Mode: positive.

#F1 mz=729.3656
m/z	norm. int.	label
86.0965	170	C5H12N+
101.0711	83	C4H9N2O+
104.0529	363	C4H10NS+
120.0808	353	C8H10N+
166.0863	60	C9H12NO2+
187.1442	999	C9H19N2O2+
191.1179	244	C11H15N2O+
203.1180	281	C12H15N2O+
215.1392	809	C10H19N2O3+
219.1131	219	C12H15N2O2+
251.1212	207	C13H19N2OS+
279.1158	151	C14H19N2O2S+
286.1757	537	C13H24N3O4+
297.1261	210
350.1540	67
405.2497	105
433.2447	133
546.2745	92
ID: C36H53N6O8S+; most likely C36H52N6O8S as [M+H]+. No structure assigned. Class: Carboxylic acids and derivatives. (p = 0.99). Elutes at 3.4 min.

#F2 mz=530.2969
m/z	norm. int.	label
86.0966	372	C5H12N+
120.0808	402	C8H10N+
127.0865	393	C6H11N2O+
155.0815	668	C7H11N2O2+
183.1487	113	C10H19N2O+
201.1240	72	C9H17N2O3+
217.1336	437	C13H17N2O+
229.1547	999	C11H21N2O3+
245.1284	248	C14H17N2O2+
263.1382	156
268.1653	95	C13H22N3O3+
286.1756	436	C13H24N3O4+
302.1494	101	C16H20N3O3+
383.2300	342	C18H31N4O5+
387.2406	77
393.2152	81
512.2875	62	C27H38N5O5+ loss of H2O
530.2981	719	C27H40N5O6+ precursor
ID: C27H40N5O6+; most likely C27H39N5O6 as [M+H]+. No structure assigned. (p = 0.96). Elutes at 2.7 min.
Chance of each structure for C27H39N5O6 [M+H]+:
  CCC(C)C(NC(=O)C1CCCN1C(=O)CNC(=O)C1CCCN1C(=O)C(N)Cc1ccccc1)C(=O)O (30%)
  CC(C)CC(NC(=O)C1CCCN1C(=O)CNC(=O)C1CCCN1C(=O)C(N)Cc1ccccc1)C(=O)O (in silico) (7%)
  other (63%)

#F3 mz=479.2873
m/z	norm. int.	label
86.0965	999	C5H12N+
120.0806	95	C8H10N+
166.0860	92	C9H12NO2+
173.1286	207	C8H17N2O2+
183.1131	77	C9H15N2O2+
201.1236	155	C9H17N2O3+
279.1703	189	C15H23N2O3+
296.1964	136	C15H26N3O3+
ID: C24H39N4O6+; most likely C24H38N4O6 as [M+H]+. No structure assigned. (p = 0.97). Elutes at 3.0 min.

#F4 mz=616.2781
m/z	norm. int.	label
84.0809	501	C5H10N+
86.0966	90	C5H12N+
104.0530	72	C4H10NS+
120.0808	293	C8H10N+
129.1023	999	C6H13N2O+
136.0757	49	C8H10NO+
183.1491	59	C10H19N2O+
186.1278	60	C13H16N+
222.1238	57	C11H16N3O2+
231.1496	98	C14H19N2O+
270.1268	569	C12H20N3O2S+
288.1377	85
329.1491	76
407.2117	79
417.1960	240
435.2065	227
598.2696	64	C30H40N5O6S+ loss of H2O
616.2767	155	C30H42N5O7S+ precursor
ID: C30H42N5O7S+; most likely C30H41N5O7S as [M+H]+. No structure assigned. Class: Polypeptides. (p = 0.96). Elutes at 2.7 min.
Chance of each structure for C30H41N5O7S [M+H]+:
  CSCCC(NC=O)C(=O)NC(CCCCN)C(=O)NC(Cc1ccccc1)C(=O)NC(Cc1ccc(O)cc1)C(=O)O (in silico) (20%)
  other (80%)

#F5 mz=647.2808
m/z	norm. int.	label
86.0965	82	C5H12N+
120.0808	526	C8H10N+
136.0757	999	C8H10NO+
166.0864	200	C9H12NO2+
177.1022	566	C10H13N2O+
193.0972	445	C10H13N2O2+
205.0973	380	C11H13N2O2+
221.0921	192	C11H13N2O3+
223.1077	195	C11H15N2O3+
262.1183	355	C13H16N3O3+
278.1128	72	C13H16N3O4+
295.1435	150	C18H19N2O2+
323.1387	71	C19H19N2O3+
379.1759	76
380.1608	108	C21H22N3O4+
397.1872	267
425.1814	113	C22H25N4O5+
454.2080	109	C23H28N5O5+
ID: Formula only (level 4): C33H38N6O8, [M+H]+. Elutes at 2.8 min.

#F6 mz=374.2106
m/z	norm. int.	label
86.0965	60	C5H12N+
104.0528	381	C4H10NS+
146.1175	110	C7H16NO2+
181.0971	81	C9H13N2O2+
183.1492	23
201.1056	166	C9H17N2OS+
229.1006	93	C10H17N2O2S+
243.1702	999	C12H23N2O3+
342.1855	28
374.2109	174	C17H32N3O4S+ precursor
ID: C17H32N3O4S+; most likely C17H31N3O4S as [M+H]+. No structure assigned. (p = 1.00). Elutes at 2.7 min.
Chance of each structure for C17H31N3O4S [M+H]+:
  CCC(C)C(NC(=O)C1CCCN1C(=O)C(N)CCSC)C(=O)OC (in silico) (5%)
  COC(=O)C(CC(C)C)NC(=O)C1CCCN1C(=O)C(N)CCSC (in silico) (5%)
  other (90%)

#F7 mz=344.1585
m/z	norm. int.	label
84.0809	975	C5H10N+
101.1074	118	C5H13N2+
129.1023	837	C6H13N2O+
155.1179	69	C8H15N2O+
172.1445	999	C8H18N3O+
190.1553	101	C8H20N3O2+
344.1581	693	C16H21F3N3O2+ precursor
ID: Formula only (level 4): C16H20F3N3O2, [M+H]+. Elutes at 4.6 min.

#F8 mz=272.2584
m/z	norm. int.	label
86.0601	109	C4H8NO+
100.0757	150	C5H10NO+
104.0709	33
118.0864	53	C5H12NO2+
212.2380	34
254.2478	999	C16H32NO+ loss of H2O
272.2581	942	C16H34NO2+ precursor
ID: C16H34NO2+; most likely C16H33NO2 as [M+H]+. No structure assigned. (p = 0.80). Elutes at 4.5 min.
Chance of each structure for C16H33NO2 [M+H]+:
  CCCCCCCCCCCCN1CCOC(O)C1 (in silico) (11%)
  other (89%)

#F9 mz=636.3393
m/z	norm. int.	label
86.0965	100	C5H12N+
116.0706	192	C5H10NO2+
120.0808	240	C8H10N+
136.0757	161	C8H10NO+
233.1286	999	C13H17N2O2+
233.1633	163	C12H19N5+•
261.1232	806	C14H17N2O3+
261.1590	116	C15H21N2O2+
279.1335	108	C14H19N2O4+
358.2133	60	C20H28N3O3+
376.1869	358	C19H26N3O5+
379.2016	26
408.1911	21
493.2816	34
608.3314	32
ID: C34H46N5O7+; most likely C34H45N5O7 as [M+H]+. No structure assigned. (p = 1.00). Elutes at 2.8 min.
Chance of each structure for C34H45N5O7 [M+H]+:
  CC(C)CC(NC(=O)C(N)Cc1ccccc1)C(=O)N1CCCC1C(=O)NC(Cc1ccc(O)cc1)C(=O)N1CCCC1C(=O)O (in silico) (6%)
  CCC(C)C(NC(=O)C(N)Cc1ccccc1)C(=O)N1CCCC1C(=O)NC(Cc1ccc(O)cc1)C(=O)N1CCCC1C(=O)O (in silico) (5%)
  other (89%)

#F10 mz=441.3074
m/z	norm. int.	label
86.0965	730	C5H12N+
98.0603	95	C5H8NO+
116.0706	131	C5H10NO2+
126.0550	57	C6H8NO2+
129.1023	63	C6H13N2O+
169.1336	614	C9H17N2O+
183.1492	999	C10H19N2O+
185.1649	152	C10H21N2O+
197.1283	656	C10H17N2O2+
211.1440	700	C11H19N2O2+
213.1607	165	C11H21N2O2+
229.1548	278	C11H21N2O3+
230.1580	60
245.1856	267	C12H25N2O3+
310.2119	234	C16H28N3O3+
328.2182	137
342.2386	644	C17H32N3O4+ loss of C5H9NO
441.3067	627	C22H41N4O5+ precursor
ID: C22H41N4O5+; most likely C22H40N4O5 as [M+H]+. No structure assigned. (p = 0.99). Elutes at 2.7 min.

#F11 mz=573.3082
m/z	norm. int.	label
86.0965	418	C5H12N+
120.0808	999	C8H10N+
166.0862	69	C9H12NO2+
233.1647	46	C14H21N2O+
267.1490	541	C17H19N2O+
279.1699	214	C15H23N2O3+
295.1435	403	C18H19N2O2+
408.2292	26
ID: Ion formula C33H41N4O5+; adduct and structure open. Class: Polypeptides. (p = 1.00). Elutes at 3.6 min.

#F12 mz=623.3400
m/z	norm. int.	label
86.0966	66	C5H12N+
156.1021	21
167.0822	99	C8H11N2O2+
183.1495	51	C10H19N2O+
195.0757	29
212.1032	367	C9H14N3O3+
217.1337	39
229.1547	999	C11H21N2O3+
281.1500	171
309.1445	125	C15H21N2O5+
350.1741	20
395.1927	67	C18H27N4O6+
440.2492	45	C20H34N5O6+
447.2242	47	C22H31N4O6+
606.3126	53	C29H44N5O9+ loss of NH3
ID: C29H47N6O9+; most likely C29H46N6O9 as [M+H]+. No structure assigned. (p = 0.98). Elutes at 3.2 min.

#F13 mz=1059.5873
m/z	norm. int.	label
120.0807	62	C8H10N+
127.0866	119	C6H11N2O+
155.0816	178	C7H11N2O2+
183.1495	20
217.1338	22
229.1548	999	C11H21N2O3+
284.1391	32
302.1491	72	C16H20N3O3+
376.2233	78
530.2975	266
ID: Ion formula C54H79N10O12+; adduct and structure open. Class: Polypeptides. (p = 0.96). Elutes at 2.8 min.
Chance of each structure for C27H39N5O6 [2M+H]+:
  CCC(C)C(NC(=O)C1CCCN1C(=O)C(Cc1ccccc1)NC(=O)C1CCCN1C(=O)CN)C(=O)O (30%)
  CC(C)CC(NC(=O)C1CCCN1C(=O)C(Cc1ccccc1)NC(=O)C1CCCN1C(=O)CN)C(=O)O (21%)
  other (49%)

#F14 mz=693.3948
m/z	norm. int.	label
138.0527	15
235.1052	19	C10H16N2NaO3+
239.1361	13
336.1896	81	C15H27N3NaO4+
382.1740	31	C19H25N3NaO4+
387.2382	9
432.2548	10
433.2422	263
495.2573	10
534.3046	59	C28H41N5NaO4+
579.3277	10
580.3108	445	C29H43N5NaO6+
693.3950	999	C35H54N6NaO7+ precursor
ID: C35H54N6NaO7+; most likely C35H54N6O7 as [M+Na]+. No structure assigned. Class: Polypeptides. (p = 0.99). Elutes at 3.1 min.
Chance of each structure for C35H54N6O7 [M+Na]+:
  CC(C)CC(NC(=O)C(Cc1ccccc1)NC(=O)C1CCCN1C(=O)C1CCCN1C(=O)C(NC(=O)C(N)C(C)C)C(C)C)C(=O)O (45%)
  CCC(C)C(NC(=O)C(Cc1ccccc1)NC(=O)C1CCCN1C(=O)C1CCCN1C(=O)C(NC(=O)C(N)C(C)C)C(C)C)C(=O)O (in silico) (5%)
  other (50%)

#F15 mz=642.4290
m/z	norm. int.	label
86.0965	379	C5H12N+
112.0869	22	C5H10N3+
115.0867	22	C5H11N2O+
116.0706	36	C5H10NO2+
131.1179	131	C6H15N2O+
156.1133	37	C7H14N3O+
158.0924	51	C6H12N3O2+
175.1190	176	C6H15N4O2+
199.1804	49	C11H23N2O+
208.0968	27	C11H14NO3+
214.1550	32	C10H20N3O2+
225.1234	71	C11H17N2O3+
227.1756	27	C12H23N2O2+
242.1499	282	C11H20N3O3+
271.1760	55	C12H23N4O3+
355.2340	62	C17H31N4O4+
384.2609	37	C18H34N5O4+
642.4301	999	C29H56N9O7+ precursor
ID: C29H56N9O7+; most likely C29H55N9O7 as [M+H]+. No structure assigned. (p = 0.99). Elutes at 2.8 min.

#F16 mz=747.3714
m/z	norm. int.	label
86.0965	285	C5H12N+
116.0706	105	C5H10NO2+
136.0757	92	C8H10NO+
164.0712	21
211.1448	22
231.1126	22
233.1285	999	C13H17N2O2+
261.1232	370	C14H17N2O3+
279.1340	41	C14H19N2O4+
372.1909	43	C20H26N3O4+
376.1869	188	C19H26N3O5+
469.2438	112
516.4033	21
604.3111	24
ID: C39H51N6O9+; most likely C39H50N6O9 as [M+H]+. No structure assigned. (p = 0.97). Elutes at 3.3 min.
Chance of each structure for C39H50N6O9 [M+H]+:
  CC(C)CC(NC(=O)C(Cc1ccccc1)NC(=O)C1CCC(=O)N1)C(=O)N1CCCC1C(=O)NC(Cc1ccc(O)cc1)C(=O)N1CCCC1C(=O)O (in silico) (18%)
  other (82%)

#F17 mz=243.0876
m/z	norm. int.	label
86.0965	5
172.0869	142	C10H10N3+ loss of C2HNO2
174.1028	9
182.0839	15
190.0976	9
195.0918	64
198.0659	17	C11H8N3O+ loss of CH3NO
200.0820	24	C11H10N3O+ loss of HNCO
216.0770	151	C11H10N3O2+ loss of HCN
218.0928	11
243.0880	999	C12H11N4O2+ precursor
ID: [M+H]+ of lumichrome (C12H10N4O2); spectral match. n1c2cc(C)c(C)cc2nc2nc(O)nc(O)c12. Elutes at 2.7 min.

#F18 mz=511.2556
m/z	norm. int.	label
130.0651	105	C9H8N+
227.1181	597	C14H15N2O+
229.1543	105	C11H21N2O3+
255.1128	999	C15H15N2O2+
283.1071	425	C16H15N2O3+
380.1602	93	C21H22N3O4+
ID: C27H35N4O6+; most likely C27H34N4O6 as [M+H]+. No structure assigned. (p = 0.95). Elutes at 3.4 min.

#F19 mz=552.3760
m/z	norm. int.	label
86.0965	271	C5H12N+
98.0600	29
126.0550	24
183.1492	341	C10H19N2O+
211.1441	431	C11H19N2O2+
229.1547	999	C11H21N2O3+
306.2169	30
324.2278	144	C17H30N3O3+
342.2388	73	C17H32N3O4+
439.2910	30
552.3754	217	C28H50N5O6+ precursor
ID: C28H50N5O6+; most likely C28H49N5O6 as [M+H]+. No structure assigned. (p = 1.00). Elutes at 3.0 min.
Chance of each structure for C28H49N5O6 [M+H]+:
  CC(C)CC(N)C(=O)N1CCCC1C(=O)NC(CC(C)C)C(=O)N1CCCC1C(=O)NC(CC(C)C)C(=O)O (33%)
  CCC(C)C(N)C(=O)N1CCCC1C(=O)NC(C(=O)N1CCCC1C(=O)NC(C(=O)O)C(C)CC)C(C)CC (in silico) (10%)
  other (57%)

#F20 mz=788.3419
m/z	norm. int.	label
120.0808	829	C8H10N+
130.0654	402	C9H8N+
150.0586	382	C5H12NO2S+
159.0919	675	C10H11N2+
187.0876	219	C11H11N2O+
190.0532	361	C7H12NO3S+
205.0973	266	C11H13N2O2+
232.1121	239
233.0956	224
234.1274	647
244.1110	428	C10H18N3O2S+
251.1064	317
261.1390	278
289.1325	999
290.1173	316
306.1613	608
334.1553	659
437.1872	376	C28H25N2O3+
ID: C40H50N7O8S+; most likely C40H49N7O8S as [M+H]+. No structure assigned. (p = 0.96). Elutes at 3.4 min.
Chance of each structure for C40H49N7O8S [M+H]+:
  CSCCC(NC(=O)C(NC(=O)CNC(=O)C(Cc1ccccc1)NC(=O)C(Cc1c[nH]c2ccccc12)NC(=O)C(N)Cc1ccccc1)C(C)O)C(=O)O (in silico) (12%)
  CSCCC(NC(=O)C(NC(=O)CNC(=O)C(Cc1ccccc1)NC(=O)C(Cc1ccccc1)NC(=O)C(N)Cc1c[nH]c2ccccc12)C(C)O)C(=O)O (in silico) (3%)
  other (85%)

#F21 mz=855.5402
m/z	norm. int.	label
84.0446	31	C4H6NO+
86.0965	266	C5H12N+
101.0709	39	C4H9N2O+
116.0708	34	C5H10NO2+
127.0865	40	C6H11N2O+
141.1023	49	C7H13N2O+
156.1132	34	C7H14N3O+
158.0926	50	C6H12N3O2+
169.0972	72	C8H13N2O2+
175.1190	145	C6H15N4O2+
186.1237	474	C8H16N3O2+
214.1187	273	C9H16N3O3+
214.1555	39	C10H20N3O2+
242.1504	118	C11H20N3O3+
327.2029	117	C15H27N4O4+
355.2359	30	C18H27N8+
838.5168	30	C38H68N11O10+ loss of NH3
855.5417	999	C38H71N12O10+ precursor
ID: C38H71N12O10+; most likely C38H70N12O10 as [M+H]+. No structure assigned. (p = 0.95). Elutes at 2.8 min.

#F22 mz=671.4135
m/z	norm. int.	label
98.0601	64	C5H8NO+
120.0808	200	C8H10N+
126.0550	84	C6H8NO2+
167.1180	26
171.1492	41	C9H19N2O+
195.1128	46	C10H15N2O2+
199.1442	34
217.1337	233	C13H17N2O+
245.1284	160	C14H17N2O2+
263.1388	42	C14H19N2O3+
279.1698	121	C15H23N2O3+
342.1815	43	C19H24N3O3+
360.1919	73	C19H26N3O4+
376.2232	150	C20H30N3O4+
473.2761	999	C25H37N4O5+
ID: C35H55N6O7+; most likely C35H54N6O7 as [M+H]+. No structure assigned. (p = 1.00). Elutes at 3.2 min.
Chance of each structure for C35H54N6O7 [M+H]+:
  CC(C)CC(NC(=O)C(Cc1ccccc1)NC(=O)C1CCCN1C(=O)C1CCCN1C(=O)C(NC(=O)C(N)C(C)C)C(C)C)C(=O)O (47%)
  CCC(C)C(NC(=O)C(Cc1ccccc1)NC(=O)C1CCCN1C(=O)C1CCCN1C(=O)C(NC(=O)C(N)C(C)C)C(C)C)C(=O)O (in silico) (3%)
  other (50%)

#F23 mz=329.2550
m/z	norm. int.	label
112.0871	93	C5H10N3+
113.0708	22	C5H9N2O+
114.1032	29	C5H12N3+
115.0869	72	C5H11N2O+
116.0705	109	C5H10NO2+
130.0975	15	C5H12N3O+
147.9690	8
158.0924	257	C6H12N3O2+ from *C(CCCN=C(N)N)C(=O)O
175.1191	167	C6H15N4O2+ from *NC(CCCN=C(N)N)C(=O)O
269.2222	50	C15H29N2O2+ loss of CH4N2O
270.2063	117	C15H28NO3+ from *CCCC(NC(=O)CCCCCCCCC)C(=O)O
292.3617	10
312.2273	154	C16H30N3O3+ loss of NH3
329.2546	999	C16H33N4O3+ precursor
ID: [M+H]+ of C10:0 N-Acyl Arginine (C16H32N4O3); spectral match. CCCCCCCCCC(=O)NC(CCCN=C(N)N)C(=O)O. Elutes at 3.6 min.

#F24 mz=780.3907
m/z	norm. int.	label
86.0966	15
122.0849	10
256.0742	11
290.8123	9
308.1605	16
314.0278	10
409.2204	108
437.2143	12
455.2264	46
502.7054	10
552.2776	171
635.3190	68
635.9273	12
663.3133	39
681.3215	412	C32H46N6NaO9+ loss of C5H9NO
681.4315	17
780.3902	999	C37H55N7NaO10+ precursor
ID: C37H55N7NaO10+; most likely C37H55N7O10 as [M+Na]+. No structure assigned. (p = 0.98). Elutes at 2.8 min.
Chance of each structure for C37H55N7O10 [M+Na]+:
  CC(NC(=O)C(N)C(C)C)C(=O)N1CCCC1C(=O)NC(Cc1ccccc1)C(=O)N1CCCC1C(=O)NC(CCC(=O)O)C(=O)NC(C(=O)O)C(C)C (in silico) (21%)
  other (79%)

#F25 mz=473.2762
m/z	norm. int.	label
98.0601	164	C5H8NO+
120.0808	480	C8H10N+
126.0550	166	C6H8NO2+
167.1178	56	C9H15N2O+
174.1280	63	C12H16N+
195.1129	86	C10H15N2O2+
215.1182	47	C13H15N2O+
215.1394	114	C10H19N2O3+
217.1338	494	C13H17N2O+
231.1493	102	C14H19N2O+
245.1284	288	C14H17N2O2+
259.1437	84	C15H19N2O2+
263.1384	95	C14H19N2O3+
279.1699	232	C15H23N2O3+
342.1808	58	C19H24N3O3+
360.1924	188	C19H26N3O4+
376.2236	239	C20H30N3O4+ loss of C5H7NO
473.2761	999	C25H37N4O5+ precursor
ID: C25H37N4O5+; most likely C25H36N4O5 as [M+H]+. No structure assigned. (p = 0.99). Elutes at 3.2 min.
Chance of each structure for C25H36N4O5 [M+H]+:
  CC(C)CC(NC(=O)C(Cc1ccccc1)NC(=O)C1CCCN1C(=O)C1CCCN1)C(=O)O (in silico) (9%)
  CCC(C)C(NC(=O)C(Cc1ccccc1)NC(=O)C1CCCN1C(=O)C1CCCN1)C(=O)O (in silico) (6%)
  other (85%)

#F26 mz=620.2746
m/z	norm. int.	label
102.0548	23
116.0706	271	C5H10NO2+
120.0808	98	C8H10N+
167.0815	114	C8H11N2O2+
185.0921	177	C8H13N2O3+
217.1337	999	C13H17N2O+
233.0954	162
243.0799	36
245.1283	704	C14H17N2O2+
257.0957	23
261.0901	152	C10H17N2O4S+
263.1386	119	C14H19N2O3+
340.1326	113
358.1429	36
360.1919	306
459.2049	32
477.2159	24
505.2112	32
ID: C29H42N5O8S+; most likely C29H41N5O8S as [M+H]+. No structure assigned. Class: Polypeptides. (p = 1.00). Elutes at 2.7 min.
Chance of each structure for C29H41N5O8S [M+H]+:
  CSCCC(NC(=O)C(N)CCC(=O)O)C(=O)N1CCCC1C(=O)NC(Cc1ccccc1)C(=O)N1CCCC1C(=O)O (in silico) (23%)
  other (77%)

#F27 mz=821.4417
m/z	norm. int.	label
86.0966	88	C5H12N+
127.0865	127	C6H11N2O+
155.0815	184	C7H11N2O2+
169.1336	999	C9H17N2O+
197.1284	168	C10H17N2O2+
215.1393	946	C10H19N2O3+
241.0817	23
272.1603	227	C12H22N3O4+
292.1284	48	C14H18N3O4+
310.2126	59	C16H28N3O3+
338.1345	343	C15H20N3O6+
367.2343	59
385.2453	142
409.2083	329
437.2031	605
550.2882	181	C26H40N5O8+
581.3675	114
607.3082	132	C28H43N6O9+
ID: C38H61N8O12+; most likely C38H60N8O12 as [M+H]+. No structure assigned. (p = 0.93). Elutes at 2.8 min.
Chance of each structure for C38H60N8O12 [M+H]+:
  CC(C)CC(NC(=O)C(NC(=O)C1CCCN1C(=O)C(CCC(=O)O)NC(=O)C1CCC(=O)N1)C(C)C)C(=O)NCC(=O)N1CCCC1C(=O)NC(C(=O)O)C(C)C (in silico) (17%)
  other (83%)

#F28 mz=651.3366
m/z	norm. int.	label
86.0965	56	C5H12N+
125.0709	30
167.0816	121	C8H11N2O2+
183.1494	42	C10H19N2O+
184.1091	76
195.0766	85	C9H11N2O3+
211.1445	40	C11H19N2O2+
212.1031	443	C9H14N3O3+
229.1548	999	C11H21N2O3+
264.1349	39
309.1440	87	C15H21N2O5+
326.1704	23
343.1974	26
377.2176	29
423.2232	42
440.2502	248
ID: C30H47N6O10+; most likely C30H46N6O10 as [M+H]+. No structure assigned. (p = 0.97). Elutes at 3.0 min.

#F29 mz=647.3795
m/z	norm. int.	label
86.0965	263	C5H12N+
98.0603	21
120.0808	37
167.1178	21
183.1492	97	C10H19N2O+
195.1118	25
211.1436	35
229.1338	28
229.1548	533	C11H21N2O3+
280.2014	28
294.1799	23
326.2073	999	C16H28N3O4+
391.2335	72
419.2299	69	C21H31N4O5+
439.2896	26
488.2880	56	C25H38N5O5+
ID: C32H51N6O8+; most likely C32H50N6O8 as [M+H]+. No structure assigned. Class: Polypeptides. (p = 0.97). Elutes at 3.0 min.

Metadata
Organism or sample type: Bacillus subtilis
Acquired on: Q-Exactive
Data set: SystemWide MS course MZmine-GNPS tutorial Test Data
Keywords: Metabolomics, MZmine, GNPS, test data
